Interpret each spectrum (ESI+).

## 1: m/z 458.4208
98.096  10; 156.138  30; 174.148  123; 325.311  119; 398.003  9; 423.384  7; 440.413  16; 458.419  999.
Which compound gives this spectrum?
Likely formula C27H55NO4 ([M+H]+, ion C27H56NO4+). Elutes at 321 s.
Chance of each structure for C27H55NO4 [M+H]+: CCCCCCCCCCCCCCCCCC(=O)OC(C)CN(CC(C)O)CC(C)O (in silico): 10%; something else: 90%
Peak assignments: 98.096 = C6H12N+; 156.138 = C9H18NO+; 174.148 = C9H20NO2+; 325.311 = C21H41O2+; 423.384 = C27H51O3+; 440.413 = C27H54NO3+; 458.419 = precursor

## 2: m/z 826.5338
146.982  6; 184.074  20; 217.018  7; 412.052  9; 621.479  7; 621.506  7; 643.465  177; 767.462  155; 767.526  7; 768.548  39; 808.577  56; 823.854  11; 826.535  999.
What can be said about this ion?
Likely formula C46H78NO8P ([M+Na]+, ion C46H78NNaO8P+). Likely class: Glycerophospholipids. Elutes at 335 s.
Peak assignments: 767.462 = C43H69NaO8P+; 826.535 = precursor

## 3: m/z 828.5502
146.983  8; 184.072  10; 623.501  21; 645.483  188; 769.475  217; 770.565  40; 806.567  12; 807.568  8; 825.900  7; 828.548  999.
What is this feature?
Likely formula C46H80NO8P ([M+Na]+, ion C46H80NNaO8P+). Elutes at 373 s.
Peak assignments: 769.475 = C43H71NaO8P+; 828.548 = precursor

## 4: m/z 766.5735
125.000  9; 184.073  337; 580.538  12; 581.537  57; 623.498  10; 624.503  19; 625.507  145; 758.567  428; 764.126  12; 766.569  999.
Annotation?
Level 3: PC O-36:5 | C44H80NO7P | [M+H]+. Elutes at 377 s.
Peak assignments: 184.073 = C5H15NO4P+; 766.569 = precursor

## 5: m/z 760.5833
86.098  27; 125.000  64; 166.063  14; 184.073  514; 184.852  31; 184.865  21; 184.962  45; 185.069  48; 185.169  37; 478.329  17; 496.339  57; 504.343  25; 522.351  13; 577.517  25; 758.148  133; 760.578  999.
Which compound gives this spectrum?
phosphatidylcholine; PC 34:1; C42H82NO8P; [M+H]+. Elutes at 402 s.
Peak assignments: 125.000 = C2H6O4P+; 184.073 = C5H15NO4P+; 496.339 = C24H51NO7P+; 504.343 = C26H51NO6P+; 577.517 = C37H69O4+; 760.578 = precursor

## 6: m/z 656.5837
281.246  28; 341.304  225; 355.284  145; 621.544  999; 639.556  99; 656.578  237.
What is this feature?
Tentative composition C39H78NO6+. Elutes at 430 s.
Peak assignments: 341.304 = C21H41O3+; 355.284 = C21H39O4+; 621.544 = C39H73O5+; 639.556 = C39H75O6+; 656.578 = precursor

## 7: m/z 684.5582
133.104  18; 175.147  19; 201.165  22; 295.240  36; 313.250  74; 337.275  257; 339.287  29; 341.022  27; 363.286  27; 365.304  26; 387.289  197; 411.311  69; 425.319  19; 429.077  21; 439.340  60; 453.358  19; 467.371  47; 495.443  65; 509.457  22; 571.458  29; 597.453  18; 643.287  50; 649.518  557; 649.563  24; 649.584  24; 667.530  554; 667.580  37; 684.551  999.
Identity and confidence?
Lipid: DG 18:2_22:5 (C43H70O5, [M+NH4]+). Double-bond positions are not determined. Elutes at 446 s.
Peak assignments: 201.165 = C15H21+; 337.275 = C21H37O3+; 339.287 = C21H39O3+; 365.304 = C23H41O3+; 387.289 = C25H39O3+; 411.311 = C24H43O5+; 439.340 = C26H47O5+; 467.371 = C28H51O5+; 495.443 = C31H59O4+; 649.518 = C43H69O4+; 667.530 = C43H71O5+; 684.551 = precursor

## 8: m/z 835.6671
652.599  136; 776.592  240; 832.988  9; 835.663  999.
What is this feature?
Lipid SM 42:2;O2 (C47H93N2O6P, [M+Na]+); chains and positions are not fixed. Elutes at 467 s.
Peak assignments: 776.592 = C44H84NNaO6P+; 835.663 = precursor

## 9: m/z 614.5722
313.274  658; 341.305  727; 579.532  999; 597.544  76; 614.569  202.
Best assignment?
diacylglycerol; DG 16:0_18:0; C37H72O5; [M+NH4]+. Elutes at 505 s.
Peak assignments: 313.274 = C19H37O3+; 341.305 = C21H41O3+; 579.532 = C37H71O4+; 597.544 = C37H73O5+; 614.569 = precursor

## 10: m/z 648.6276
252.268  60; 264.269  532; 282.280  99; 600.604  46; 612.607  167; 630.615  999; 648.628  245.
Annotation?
Lipid: Cer 18:1;O2/24:1 (C42H81NO3, [M+H]+). Double-bond positions are not determined. Elutes at 513 s.
Peak assignments: 252.268 = C17H34N+; 264.269 = C18H34N+; 282.280 = C18H36NO+; 612.607 = C42H78NO+; 630.615 = C42H80NO2+; 648.628 = precursor

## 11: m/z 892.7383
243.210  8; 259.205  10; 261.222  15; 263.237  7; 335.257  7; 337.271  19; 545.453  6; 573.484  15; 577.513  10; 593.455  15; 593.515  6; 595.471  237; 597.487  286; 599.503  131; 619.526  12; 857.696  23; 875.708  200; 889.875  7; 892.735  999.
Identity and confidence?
Lipid: TG 54:8 (C57H94O6, [M+NH4]+). Elutes at 584 s.
Peak assignments: 261.222 = C18H29O+; 593.455 = C39H61O4+; 595.471 = C39H63O4+; 597.487 = C39H65O4+; 599.503 = C39H67O4+; 619.526 = C39H71O5+; 875.708 = C57H95O6+; 892.735 = precursor

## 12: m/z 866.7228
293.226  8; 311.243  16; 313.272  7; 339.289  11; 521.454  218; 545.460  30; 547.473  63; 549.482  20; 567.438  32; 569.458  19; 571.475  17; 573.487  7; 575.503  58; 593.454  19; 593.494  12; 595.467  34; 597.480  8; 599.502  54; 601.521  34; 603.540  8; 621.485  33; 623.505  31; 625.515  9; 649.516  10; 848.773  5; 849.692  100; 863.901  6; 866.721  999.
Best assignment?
Level 3: TG 52:7 | C55H92O6 | [M+NH4]+. Elutes at 591 s.
Peak assignments: 339.289 = C21H39O3+; 521.454 = C33H61O4+; 547.473 = C35H63O4+; 567.438 = C37H59O4+; 569.458 = C37H61O4+; 571.475 = C37H63O4+; 575.503 = C37H67O4+; 593.454 = C39H61O4+; 593.494 = C40H65O3+; 599.502 = C39H67O4+; 601.521 = C39H69O4+; 621.485 = C41H65O4+; 623.505 = C41H67O4+; 625.515 = C41H69O4+; 649.516 = C43H69O4+; 866.721 = precursor

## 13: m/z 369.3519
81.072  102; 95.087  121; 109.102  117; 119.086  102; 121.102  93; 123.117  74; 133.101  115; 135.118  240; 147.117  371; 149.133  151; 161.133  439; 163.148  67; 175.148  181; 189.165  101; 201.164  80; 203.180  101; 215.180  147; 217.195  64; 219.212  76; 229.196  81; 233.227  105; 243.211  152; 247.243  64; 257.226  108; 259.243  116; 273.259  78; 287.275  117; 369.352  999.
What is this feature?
Composition C27H45+; not identified further. Elutes at 647 s.
Peak assignments: 95.087 = C7H11+; 109.102 = C8H13+; 119.086 = C9H11+; 121.102 = C9H13+; 123.117 = C9H15+; 133.101 = C10H13+; 135.118 = C10H15+; 147.117 = C11H15+; 149.133 = C11H17+; 161.133 = C12H17+; 163.148 = C12H19+; 175.148 = C13H19+; 189.165 = C14H21+; 201.164 = C15H21+; 203.180 = C15H23+; 215.180 = C16H23+; 217.195 = C16H25+; 219.212 = C16H27+; 229.196 = C17H25+; 233.227 = C17H29+; 243.211 = C18H27+; 247.243 = C18H31+; 257.226 = C19H29+; 259.243 = C19H31+; 273.259 = C20H33+; 287.275 = C21H35+; 369.352 = precursor

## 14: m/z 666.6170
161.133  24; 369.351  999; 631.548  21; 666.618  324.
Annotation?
[M+NH4]+ of CE 18:2, C45H76O2 (rule-based lipid annotation). Double-bond position and branching are not determined. Elutes at 833 s.
Peak assignments: 369.351 = C27H45+; 666.618 = precursor

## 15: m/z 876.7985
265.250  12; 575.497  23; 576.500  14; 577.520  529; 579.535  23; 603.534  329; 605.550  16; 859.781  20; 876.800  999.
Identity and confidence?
triacylglycerol; TG 52:2; C55H102O6; [M+NH4]+. Elutes at 967 s.
Peak assignments: 577.520 = C37H69O4+; 579.535 = C37H71O4+; 603.534 = C39H71O4+; 876.800 = precursor

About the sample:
Sample origin: Homo sapiens
Method: positive mode QTOF
Clinical group: healthy control
Material: fasted plasma
Dataset: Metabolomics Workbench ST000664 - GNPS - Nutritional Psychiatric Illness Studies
